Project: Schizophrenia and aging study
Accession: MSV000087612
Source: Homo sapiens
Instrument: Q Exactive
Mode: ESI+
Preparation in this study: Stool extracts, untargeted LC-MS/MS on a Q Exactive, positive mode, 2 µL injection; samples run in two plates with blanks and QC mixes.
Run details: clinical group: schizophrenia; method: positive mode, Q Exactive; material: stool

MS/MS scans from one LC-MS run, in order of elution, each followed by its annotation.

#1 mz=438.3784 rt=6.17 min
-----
57.070;352 [C4H9+]
71.086;333 [C5H11+]
85.101;215 [C6H13+]
89.060;1000
133.086;631
151.097;49 [C6H15O4+]
177.112;97
239.149;412 [C10H23O6+]
240.152;48
421.352;116 [C23H49O6+ (NH3 lost)]
-----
C23H52NO6+; most likely C23H48O6 as [M+NH4]+. No structure assigned. Likely class: Organooxygen compounds.
Chance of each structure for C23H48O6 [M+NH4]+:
  2-[2-[2-[2-(2-tridecoxyethoxy)ethoxy]ethoxy]ethoxy]ethanol, CCCCCCCCCCCCCOCCOCCOCCOCCOCCO, p=0.30
  something else, p=0.70

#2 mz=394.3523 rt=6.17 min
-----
57.070;409 [C4H9+]
71.086;440 [C5H11+]
85.101;282 [C6H13+]
89.060;1000
133.086;518
151.096;91 [C6H15O4+]
177.112;106
195.123;871 [C8H19O5+]
196.126;82
377.326;240 [C21H45O5+ (NH3 lost)]
-----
C21H48NO5+; most likely C21H44O5 as [M+NH4]+. No structure assigned. Likely class: Organooxygen compounds.
Chance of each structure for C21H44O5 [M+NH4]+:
  2-[2-[2-(2-tridecoxyethoxy)ethoxy]ethoxy]ethanol, CCCCCCCCCCCCCOCCOCCOCCOCCO, p=0.30
  2-[2-[2-[2-(11-methyldodecoxy)ethoxy]ethoxy]ethoxy]ethanol, CC(C)CCCCCCCCCCOCCOCCOCCOCCO, p=0.05
  something else, p=0.65

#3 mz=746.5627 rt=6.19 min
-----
57.070;255 [C4H9+]
71.086;270 [C5H11+]
73.065;59 [C4H9O+]
85.101;153 [C6H13+]
87.044;172 [C4H7O2+]
89.060;1000 [C4H9O2+]
90.063;39
117.091;59 [C6H13O2+]
133.086;416 [C6H13O3+]
177.112;104 [C8H17O4+]
-----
C37H80NO13+; most likely C37H76O13 as [M+NH4]+. No structure assigned.
Chance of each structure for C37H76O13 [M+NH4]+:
  CCCCCCCCCCCCCOCCOCCOCCOCCOCCOCCOCCOCCOCCOCCOCCOCCO, p=0.30
  CC(C)CCCCCCCCCCOCCOCCOCCOCCOCCOCCOCCOCCOCCOCCOCCOCCO, p=0.06
  something else, p=0.64

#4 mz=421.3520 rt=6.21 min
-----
57.070;376 [C4H9+]
71.086;336 [C5H11+]
85.101;186 [C6H13+]
89.060;1000
90.977;59
133.086;531
177.112;70
195.123;130 [C8H19O5+]
239.149;190 [C10H23O6+]
377.326;63 [C21H45O5+ (C2H4O lost)]
-----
C23H49O6+; most likely C23H48O6 as [M+H]+. No structure assigned.
Chance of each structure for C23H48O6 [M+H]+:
  2-[2-[2-[2-(2-tridecoxyethoxy)ethoxy]ethoxy]ethoxy]ethanol, CCCCCCCCCCCCCOCCOCCOCCOCCOCCO, p=0.48
  something else, p=0.52

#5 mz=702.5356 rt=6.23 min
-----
57.070;226 [C4H9+]
71.086;211 [C5H11+]
73.065;65 [C4H9O+]
85.101;132 [C6H13+]
87.044;117 [C4H7O2+]
89.060;1000 [C4H9O2+]
90.977;31
117.091;45 [C6H13O2+]
133.086;426 [C6H13O3+]
177.112;81 [C8H17O4+]
-----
C35H76NO12+; most likely C35H72O12 as [M+NH4]+. No structure assigned. Likely class: Organooxygen compounds.
Chance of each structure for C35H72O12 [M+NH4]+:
  CCCCCCCCCCCCCOCCOCCOCCOCCOCCOCCOCCOCCOCCOCCOCCO, p=0.30
  CC(C)CCCCCCCCCCOCCOCCOCCOCCOCCOCCOCCOCCOCCOCCOCCO, p=0.08
  something else, p=0.62

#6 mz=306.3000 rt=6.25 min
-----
57.070;779 [C4H9+]
71.086;736 [C5H11+]
72.089;47
85.101;498 [C6H13+]
89.060;646
90.977;286
99.117;52 [C7H15+]
107.070;1000 [C4H11O3+]
108.074;45
289.273;108 [C17H37O3+ (NH3 lost)]
-----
C17H40NO3+; most likely C17H36O3 as [M+NH4]+. No structure assigned. Likely class: Organooxygen compounds.
Chance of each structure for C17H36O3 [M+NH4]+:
  2-(2-tridecoxyethoxy)ethanol, CCCCCCCCCCCCCOCCOCCO, p=0.17
  something else, p=0.83

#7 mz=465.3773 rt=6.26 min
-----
57.070;291 [C4H9+]
71.086;186 [C5H11+]
85.101;143 [C6H13+]
87.044;39
89.060;1000
91.887;40
133.086;561
177.113;84
239.149;151 [C10H23O6+]
283.176;77 [C12H27O7+]
-----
C25H53O7+; most likely C25H52O7 as [M+H]+. No structure assigned. Likely class: Organooxygen compounds.
Chance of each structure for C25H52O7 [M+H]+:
  CCCCCCCCCCCCCOCCOCCOCCOCCOCCOCCO, p=0.30
  CC(C)CCCCCCCCCCOCCOCCOCCOCCOCCOCCO, p=0.12
  something else, p=0.58

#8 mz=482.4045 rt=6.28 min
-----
57.070;200 [C4H9+]
71.086;186 [C5H11+]
85.101;121 [C6H13+]
89.060;1000
90.063;44
133.086;584
177.112;141
283.175;295 [C12H27O7+]
284.178;44
465.378;47 [C25H53O7+ (NH3 lost)]
-----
C25H56NO7+; most likely C25H52O7 as [M+NH4]+. No structure assigned.
Chance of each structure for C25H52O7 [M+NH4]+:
  CCCCCCCCCCCCCOCCOCCOCCOCCOCCOCCO, p=0.30
  CC(C)CCCCCCCCCCOCCOCCOCCOCCOCCOCCO, p=0.11
  something else, p=0.59

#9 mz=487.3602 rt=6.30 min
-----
80.948;125
90.977;204
105.070;1000 [C8H9+]
119.049;169 [C8H7O+]
158.964;95
176.851;91
216.923;124
226.952;148
351.195;228
487.360;874 [C25H52NaO7+ (precursor)]
-----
C25H52NaO7+; most likely C25H52O7 as [M+Na]+. No structure assigned. Likely class: Organooxygen compounds. Another ion of the same compound would help confirm this.

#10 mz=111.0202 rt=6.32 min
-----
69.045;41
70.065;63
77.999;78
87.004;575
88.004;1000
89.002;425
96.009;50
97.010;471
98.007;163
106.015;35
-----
Unassigned.

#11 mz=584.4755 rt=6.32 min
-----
57.070;338 [C4H9+]
71.086;456 [C5H11+]
85.101;235 [C6H13+]
87.044;107 [C4H7O2+]
89.060;1000 [C4H9O2+]
103.039;157 [C4H7O3+]
133.086;563 [C6H13O3+]
134.089;65
177.112;210 [C8H17O4+]
323.194;108
-----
C30H66NO9+; most likely C30H62O9 as [M+NH4]+. No structure assigned. Likely class: Organooxygen compounds.
Chance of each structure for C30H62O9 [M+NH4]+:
  CCCCCCCCCCCCCCOCCOCCOCCOCCOCCOCCOCCOCCO, p=0.50
  something else, p=0.50

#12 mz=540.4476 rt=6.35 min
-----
57.070;488 [C4H9+]
71.086;435 [C5H11+]
85.101;376 [C6H13+]
87.044;130 [C4H7O2+]
89.060;1000
90.977;157
103.039;166 [C4H7O3+]
133.086;844
177.112;229
327.201;134 [C14H31O8+]
-----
C28H62NO8+; most likely C28H58O8 as [M+NH4]+. No structure assigned. Likely class: Organooxygen compounds.
Chance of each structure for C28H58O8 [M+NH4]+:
  CCCCCCCCCCCCCCOCCOCCOCCOCCOCCOCCOCCO, p=0.48
  something else, p=0.52

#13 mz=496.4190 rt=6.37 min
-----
57.070;395 [C4H9+]
71.086;482 [C5H11+]
85.101;323 [C6H13+]
87.044;147 [C4H7O2+]
89.060;1000
103.039;115 [C4H7O3+]
133.086;554
155.010;97
177.112;163
283.175;187 [C12H27O7+]
-----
C26H58NO7+; most likely C26H54O7 as [M+NH4]+. No structure assigned.
Chance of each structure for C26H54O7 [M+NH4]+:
  3,6,9,12,15,18-Hexaoxadotriacontan-1-ol, CCCCCCCCCCCCCCOCCOCCOCCOCCOCCOCCO, p=0.48
  something else, p=0.52

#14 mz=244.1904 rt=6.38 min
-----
81.070;145 [C6H9+]
83.086;115 [C6H11+]
95.085;128 [C7H11+]
107.967;203
121.101;127 [C9H13+]
163.148;168 [C12H19+ (CH7NO3 lost)]
180.175;272 [C12H22N+ (CH2O2 + H2O lost)]
208.169;98 [C13H22NO+ (2 H2O lost)]
226.180;1000 [C13H24NO2+ (H2O lost)]
227.183;143
-----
C13H26NO3+; most likely C13H25NO3 as [M+H]+. No structure assigned.
Chance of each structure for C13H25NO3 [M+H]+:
  13-amino-13-oxotridecanoic acid, NC(=O)CCCCCCCCCCCC(=O)O (in silico), p=0.21
  something else, p=0.79

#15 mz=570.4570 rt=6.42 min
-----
57.070;155 [C4H9+]
71.086;218 [C5H11+]
73.065;52 [C4H9O+]
85.101;107 [C6H13+]
89.060;1000 [C4H9O2+]
133.086;527 [C6H13O3+]
134.089;64
177.112;123 [C8H17O4+]
283.175;45 [C12H27O7+]
371.227;70 [C16H35O9+]
-----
C29H64NO9+; most likely C29H60O9 as [M+NH4]+. No structure assigned. Likely class: Organooxygen compounds.
Chance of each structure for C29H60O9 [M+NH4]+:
  CCCCCCCCCCCC(C)OCCOCCOCCOCCOCCOCCOCCOCCO, p=0.26
  CCCCCCCCCCCCCOCCOCCOCCOCCOCCOCCOCCOCCO, p=0.14
  CCCCCCCCCCC(CC)OCCOCCOCCOCCOCCOCCOCCOCCO (in silico), p=0.04
  CCCCCCC(CCCCCC)OCCOCCOCCOCCOCCOCCOCCOCCO (in silico), p=0.03
  something else, p=0.53

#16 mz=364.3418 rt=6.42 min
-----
57.070;614 [C4H9+]
71.086;625 [C5H11+]
85.101;420 [C6H13+]
89.060;731
90.977;91
107.070;88 [C4H11O3+]
133.086;219
151.097;1000 [C6H15O4+]
263.200;149
347.315;183 [C20H43O4+ (NH3 lost)]
-----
C20H46NO4+; most likely C20H42O4 as [M+NH4]+. No structure assigned.
Chance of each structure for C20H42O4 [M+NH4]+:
  2-[2-(2-tetradecoxyethoxy)ethoxy]ethanol, CCCCCCCCCCCCCCOCCOCCOCCO, p=0.44
  something else, p=0.56

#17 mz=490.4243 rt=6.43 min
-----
57.070;52 [C4H9+]
69.070;115 [C5H9+]
71.086;80 [C5H11+]
83.086;65 [C6H11+]
97.065;43
97.101;97 [C7H13+]
111.117;57 [C8H15+]
165.091;278 [C10H13O2+]
207.102;1000 [C12H15O3+]
208.105;127
-----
alpha-TOCHOPHERYL ACETATE, C31H52O3, [M+NH4]+, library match (level 2). SMILES C(C)(CCCC(C)CCCC(C)C)CCCC1(C)CCc2c(C)c(OC(C)=O)c(C)c(C)c2O1 Chain, branch and double-bond positions are not determined. (Lipids and lipid-like molecules / Prenol lipids)

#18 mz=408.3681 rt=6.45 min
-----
57.070;495 [C4H9+]
71.086;488 [C5H11+]
85.101;370 [C6H13+]
87.044;115 [C4H7O2+]
89.060;1000
100.076;227
133.086;435
177.112;114
195.123;704 [C8H19O5+]
391.341;259 [C22H47O5+ (NH3 lost)]
-----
Composition C22H50NO5+; not identified further. Likely class: Organooxygen compounds.

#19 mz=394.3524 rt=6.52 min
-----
57.070;177 [C4H9+]
71.086;238 [C5H11+]
81.070;133 [C6H9+]
85.101;132 [C6H13+]
89.060;1000
133.086;585
145.101;111 [C11H13+]
177.113;111
195.123;866 [C8H19O5+]
377.326;103 [C21H45O5+ (NH3 lost)]
-----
C21H48NO5+; most likely C21H44O5 as [M+NH4]+. No structure assigned. Likely class: Organooxygen compounds.
Chance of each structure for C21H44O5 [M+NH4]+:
  2-[2-[2-(2-tridecoxyethoxy)ethoxy]ethoxy]ethanol, CCCCCCCCCCCCCOCCOCCOCCOCCO, p=0.30
  2-[2-[2-[2-(11-methyldodecoxy)ethoxy]ethoxy]ethoxy]ethanol, CC(C)CCCCCCCCCCOCCOCCOCCOCCO, p=0.05
  something else, p=0.65

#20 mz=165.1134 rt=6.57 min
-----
59.061;96 [C2H7N2+]
83.060;189 [C4H7N2+ (C4H6N2 lost)]
84.960;179
107.060;126 [C6H7N2+ (C2H6N2 lost)]
124.087;1000 [C6H10N3+ (C2H3N lost)]
125.071;104
125.082;61 [C5H9N4+ (C3H4 lost)]
125.091;47
148.087;232 [C8H10N3+ (NH3 lost)]
165.113;170 [C8H13N4+ (precursor)]
-----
Composition C8H13N4+; not identified further.

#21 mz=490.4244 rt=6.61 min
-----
57.070;103 [C4H9+]
69.070;88 [C5H9+]
83.086;56 [C6H11+]
97.101;55 [C7H13+]
111.117;92 [C8H15+]
149.096;66 [C10H13O+]
153.091;48 [C9H13O2+]
165.091;340 [C10H13O2+]
207.102;1000 [C12H15O3+]
208.105;99
-----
alpha-TOCHOPHERYL ACETATE, C31H52O3, [M+NH4]+, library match (level 2). SMILES CC(=O)Oc1c(C)c(C)c2c(c1C)CCC(C)(CCCC(C)CCCC(C)CCCC(C)C)O2 The spectrum does not place double bonds or branches. (Lipids and lipid-like molecules > Prenol lipids)

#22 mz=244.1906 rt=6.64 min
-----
81.070;110 [C6H9+]
95.085;125 [C7H11+]
107.086;124 [C8H11+]
107.967;315
162.907;214
163.148;218 [C12H19+ (CH7NO3 lost)]
180.175;299 [C12H22N+ (CH2O2 + H2O lost)]
208.169;107 [C13H22NO+ (2 H2O lost)]
226.180;1000 [C13H24NO2+ (H2O lost)]
227.183;117
-----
C13H26NO3+; most likely C13H25NO3 as [M+H]+. No structure assigned. Likely class: Fatty Acyls.
Chance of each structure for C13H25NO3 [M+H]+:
  13-amino-13-oxotridecanoic acid, NC(=O)CCCCCCCCCCCC(=O)O (in silico), p=0.21
  something else, p=0.79

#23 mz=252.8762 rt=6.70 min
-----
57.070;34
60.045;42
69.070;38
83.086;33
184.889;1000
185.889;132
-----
No confident match or formula.

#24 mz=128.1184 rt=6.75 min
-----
59.061;147 [C2H7N2+ (C4H7N lost)]
60.045;108
70.065;435 [C4H8N+ (C2H6N2 lost)]
83.060;60 [C4H7N2+ (C2H7N lost)]
85.040;48
85.076;225 [C4H9N2+ (C2H5N lost)]
86.060;73
111.092;1000 [C6H11N2+ (NH3 lost)]
112.095;76
128.118;129 [C6H14N3+ (precursor)]
-----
Composition C6H14N3+; not identified further.
Chance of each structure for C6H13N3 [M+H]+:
  2-(2-methyl-4,5-dihydroimidazol-1-yl)ethanamine, CC1=NCCN1CCN, p=0.10
  something else, p=0.90

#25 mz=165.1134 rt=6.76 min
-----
59.061;103 [C2H7N2+]
83.060;200 [C4H7N2+ (C4H6N2 lost)]
84.960;44
107.060;141 [C6H7N2+ (C2H6N2 lost)]
122.071;53 [C6H8N3+ (C2H5N lost)]
124.087;1000 [C6H10N3+ (C2H3N lost)]
125.071;94
125.082;126 [C5H9N4+ (C3H4 lost)]
148.087;201 [C8H10N3+ (NH3 lost)]
165.113;229 [C8H13N4+ (precursor)]
-----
Composition C8H13N4+; not identified further.

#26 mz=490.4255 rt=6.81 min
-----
91.890;61
97.056;55
97.101;56 [C7H13+]
106.919;48
147.081;83 [C10H11O+]
165.091;187 [C10H13O2+]
196.888;52
207.102;1000 [C12H15O3+]
208.105;136
384.228;51
-----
Formula C31H52O3, ion [M+NH4]+. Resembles alpha-TOCHOPHERYL ACETATE (O1c2c(C)c(C)c(OC(C)=O)c(C)c2CCC1(C)CCCC(C)CCCC(C)CCCC(C)C) but not peak for peak; possibly an isomer. The spectrum does not place double bonds or branches. Class: Lipids and lipid-like molecules / Prenol lipids.

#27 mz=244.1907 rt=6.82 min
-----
81.070;154 [C6H9+]
83.086;130 [C6H11+]
95.085;141 [C7H11+]
107.967;352
162.907;178
163.148;230 [C12H19+ (CH7NO3 lost)]
180.175;314 [C12H22N+ (CH2O2 + H2O lost)]
208.170;114 [C13H22NO+ (2 H2O lost)]
226.180;1000 [C13H24NO2+ (H2O lost)]
227.183;147
-----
C13H26NO3+; most likely C13H25NO3 as [M+H]+. No structure assigned.
Chance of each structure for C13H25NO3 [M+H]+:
  13-amino-13-oxotridecanoic acid, NC(=O)CCCCCCCCCCCC(=O)O (in silico), p=0.13
  N-Undecanoylglycine, CCCCCCCCCCC(=O)NCC(=O)O, p=0.05
  something else, p=0.82

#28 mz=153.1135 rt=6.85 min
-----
70.065;240 [C4H8N+ (C3H5N3 lost)]
85.076;141 [C4H9N2+ (C3H4N2 lost)]
89.002;288
95.060;278 [C5H7N2+ (C2H6N2 lost)]
109.076;140 [C6H9N2+ (CH4N2 lost)]
110.071;256 [C5H8N3+ (C2H5N lost)]
111.092;394 [C6H11N2+ (CH2N2 lost)]
112.087;1000 [C5H10N3+ (C2H3N lost)]
136.087;323 [C7H10N3+ (NH3 lost)]
153.114;768 [C7H13N4+ (precursor)]
-----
Composition C7H13N4+; not identified further.

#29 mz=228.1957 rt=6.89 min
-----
67.055;337 [C5H7+]
69.070;216 [C5H9+]
81.070;419 [C6H9+]
83.086;451 [C6H11+]
95.085;1000 [C7H11+]
97.101;306 [C7H13+]
109.101;615 [C8H13+]
133.101;244 [C10H13+ (C3H13NO2 lost)]
175.148;729 [C13H19+ (2 H2O + NH3 lost)]
193.159;313 [C13H21O+ (H2O + NH3 lost)]
-----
Composition C13H26NO2+; not identified further. Likely class: Fatty Acyls.

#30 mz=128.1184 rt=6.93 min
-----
58.066;48 [C3H8N+ (C3H6N2 lost)]
59.061;182 [C2H7N2+ (C4H7N lost)]
60.045;116
70.065;430 [C4H8N+ (C2H6N2 lost)]
83.060;62 [C4H7N2+ (C2H7N lost)]
85.076;315 [C4H9N2+ (C2H5N lost)]
86.060;40
111.092;1000 [C6H11N2+ (NH3 lost)]
112.095;61
128.118;128 [C6H14N3+ (precursor)]
-----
Composition C6H14N3+; not identified further.
Chance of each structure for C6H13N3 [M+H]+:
  2-(2-methyl-4,5-dihydroimidazol-1-yl)ethanamine, CC1=NCCN1CCN, p=0.10
  something else, p=0.90
